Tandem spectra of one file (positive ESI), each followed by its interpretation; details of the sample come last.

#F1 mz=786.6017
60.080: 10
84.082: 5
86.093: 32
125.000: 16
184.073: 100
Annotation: phosphatidylcholine; PC 36:2; C44H84NO8P; [M+H]+. RT = 1758 s.
Peak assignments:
  184.073 = C5H15NO4P+
  125.000 = C2H6O4P+
  60.080 = C3H10N+

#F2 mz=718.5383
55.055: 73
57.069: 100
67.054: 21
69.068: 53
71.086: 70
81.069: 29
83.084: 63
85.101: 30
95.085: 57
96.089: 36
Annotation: [M+H]+ of PE 34:1, C39H76NO8P. Confidence 0.90. RT = 1700 s.
Peak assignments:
  95.085 = C7H11+
  85.101 = C6H13+
  81.069 = C6H9+
  71.086 = C5H11+
  67.054 = C5H7+
  57.069 = C4H9+
  55.055 = C4H7+

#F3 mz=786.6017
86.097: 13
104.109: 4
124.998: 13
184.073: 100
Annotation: phosphatidylcholine; PC 36:2; C44H84NO8P; [M+H]+. Only the total of carbons and double bonds is known. RT = 1691 s.
Peak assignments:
  184.073 = C5H15NO4P+
  124.998 = C2H6O4P+
  86.097 = C5H12N+

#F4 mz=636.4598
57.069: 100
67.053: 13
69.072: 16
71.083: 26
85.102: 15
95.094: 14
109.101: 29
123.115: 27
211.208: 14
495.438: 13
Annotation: Ion formula C33H67NO8P+; adduct and structure open. Class: Glycerophospholipids. Confidence 1.00. RT = 1751 s.
Peak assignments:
  495.438 = C31H59O4+ (C2H8NO4P lost)
  109.101 = C8H13+
  85.102 = C6H13+
  67.053 = C5H7+
  57.069 = C4H9+

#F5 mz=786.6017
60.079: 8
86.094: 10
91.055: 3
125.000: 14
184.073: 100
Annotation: [M+H]+ of PC 36:2, C44H84NO8P (rule-based lipid annotation). Only the total of carbons and double bonds is known. RT = 2025 s.
Peak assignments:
  184.073 = C5H15NO4P+
  125.000 = C2H6O4P+

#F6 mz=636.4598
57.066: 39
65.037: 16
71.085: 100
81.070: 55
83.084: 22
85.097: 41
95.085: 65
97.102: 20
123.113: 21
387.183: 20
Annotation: Ion formula C33H67NO8P+; adduct and structure open. Confidence 0.98. RT = 1753 s.
Peak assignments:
  97.102 = C7H13+
  95.085 = C7H11+
  83.084 = C6H11+
  81.070 = C6H9+
  71.085 = C5H11+

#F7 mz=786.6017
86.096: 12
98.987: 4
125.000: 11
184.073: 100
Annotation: [M+H]+ of PC 36:2, C44H84NO8P (rule-based lipid annotation). Only the total of carbons and double bonds is known. RT = 1705 s.
Peak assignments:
  184.073 = C5H15NO4P+
  125.000 = C2H6O4P+
  86.096 = C5H12N+

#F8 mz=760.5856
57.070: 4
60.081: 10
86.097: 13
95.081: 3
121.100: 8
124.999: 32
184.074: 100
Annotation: phosphatidylcholine; PC 34:1; C42H82NO8P; [M+H]+. Sum composition; the individual chains are not resolved. RT = 2031 s.
Peak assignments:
  124.999 = C2H6O4P+
  121.100 = C9H13+
  86.097 = C5H12N+
  60.081 = C3H10N+

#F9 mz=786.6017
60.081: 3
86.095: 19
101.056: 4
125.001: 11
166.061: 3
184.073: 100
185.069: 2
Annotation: Fragments are those of a phosphatidylcholine. Mass fits PC 36:2, C44H84NO8P, as [M+H]+. RT = 1665 s.
Peak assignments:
  184.073 = C5H15NO4P+
  86.095 = C5H12N+

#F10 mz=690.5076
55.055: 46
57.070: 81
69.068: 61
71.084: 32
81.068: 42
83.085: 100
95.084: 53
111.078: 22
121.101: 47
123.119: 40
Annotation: Ion formula C37H73NO8P+; adduct and structure open. Class: Glycerophospholipids. Confidence 1.00. RT = 1689 s.
Peak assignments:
  121.101 = C9H13+
  83.085 = C6H11+
  71.084 = C5H11+
  69.068 = C5H9+
  57.070 = C4H9+
  55.055 = C4H7+

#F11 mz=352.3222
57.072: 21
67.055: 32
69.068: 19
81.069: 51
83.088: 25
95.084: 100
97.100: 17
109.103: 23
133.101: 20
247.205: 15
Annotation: Ion formula C22H42NO2+; adduct and structure open. Confidence 0.99. RT = 1713 s.
Peak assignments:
  133.101 = C10H13+
  97.100 = C7H13+
  95.084 = C7H11+
  81.069 = C6H9+

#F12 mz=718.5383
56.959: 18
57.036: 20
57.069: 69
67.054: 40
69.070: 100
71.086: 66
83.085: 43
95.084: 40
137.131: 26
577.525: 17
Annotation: Ion formula C39H77NO8P+; adduct and structure open. Class: Glycerophospholipids. Confidence 0.97. RT = 1685 s.
Peak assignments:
  137.131 = C10H17+
  95.084 = C7H11+
  83.085 = C6H11+
  71.086 = C5H11+
  69.070 = C5H9+
  67.054 = C5H7+
  57.069 = C4H9+

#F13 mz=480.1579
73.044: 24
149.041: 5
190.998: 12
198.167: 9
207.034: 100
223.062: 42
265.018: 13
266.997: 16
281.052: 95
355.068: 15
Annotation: No confident match or formula. RT = 1687 s

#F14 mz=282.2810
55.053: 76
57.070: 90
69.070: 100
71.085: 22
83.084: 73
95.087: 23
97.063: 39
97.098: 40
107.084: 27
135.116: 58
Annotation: Ion formula C18H36NO+; adduct and structure open. Possibly formed in the source. Confidence 1.00. RT = 1736 s.
Peak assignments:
  135.116 = C10H15+ (C8H21NO lost)
  107.084 = C8H11+ (C10H25NO lost)
  83.084 = C6H11+ (C12H25NO lost)
  71.085 = C5H11+
  69.070 = C5H9+
  57.070 = C4H9+
  55.053 = C4H7+

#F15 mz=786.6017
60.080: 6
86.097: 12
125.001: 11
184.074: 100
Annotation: PC 36:2, C44H84NO8P, [M+H]+; phosphatidylcholine by its class-specific fragments. Only the total of carbons and double bonds is known. RT = 1680 s.
Peak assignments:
  86.097 = C5H12N+
  60.080 = C3H10N+

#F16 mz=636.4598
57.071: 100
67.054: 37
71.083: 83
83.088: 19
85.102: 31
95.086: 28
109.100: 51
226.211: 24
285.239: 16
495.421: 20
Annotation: Ion formula C33H67NO8P+; adduct and structure open. Confidence 0.97. RT = 2024 s.
Peak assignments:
  109.100 = C8H13+
  95.086 = C7H11+
  85.102 = C6H13+
  67.054 = C5H7+
  57.071 = C4H9+

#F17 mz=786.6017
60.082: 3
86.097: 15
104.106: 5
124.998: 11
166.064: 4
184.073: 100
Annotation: PC 36:2, C44H84NO8P, [M+H]+; phosphatidylcholine by its class-specific fragments. Sum composition; the individual chains are not resolved. RT = 1703 s.
Peak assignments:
  184.073 = C5H15NO4P+
  124.998 = C2H6O4P+
  104.106 = C5H14NO+
  86.097 = C5H12N+

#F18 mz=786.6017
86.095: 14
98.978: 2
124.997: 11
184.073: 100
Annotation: Fragments are those of a phosphatidylcholine. Mass fits PC 36:2, C44H84NO8P, as [M+H]+. Only the total of carbons and double bonds is known. RT = 1719 s.
Peak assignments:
  184.073 = C5H15NO4P+
  86.095 = C5H12N+

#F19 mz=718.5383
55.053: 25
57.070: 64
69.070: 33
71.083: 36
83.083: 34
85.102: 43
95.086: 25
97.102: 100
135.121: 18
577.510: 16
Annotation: Ion formula C39H77NO8P+; adduct and structure open. Confidence 0.98. RT = 1739 s.
Peak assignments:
  97.102 = C7H13+
  95.086 = C7H11+
  85.102 = C6H13+
  69.070 = C5H9+
  57.070 = C4H9+
  55.053 = C4H7+

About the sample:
Sample origin: Vibrio cholerae
Mass spectrometer: 6530A Q-TOF LC/MS
Preparation in this study: Cells washed with PBS, extracted with methanol:acetonitrile:ethyl acetate (1:1:1) by sonication, resuspended in water:acetonitrile 80:20. Nano-LC C18 with Q-TOF 6530 in positive mode, data-dependent MS2.
This injection: medium: Lysogeny Broth; strain: O1 El Tor A1552 smooth variant
Data set: Vibrio cholerae in planktonic and biofilm growth modes exposed to Ag nanoparticles
Accession: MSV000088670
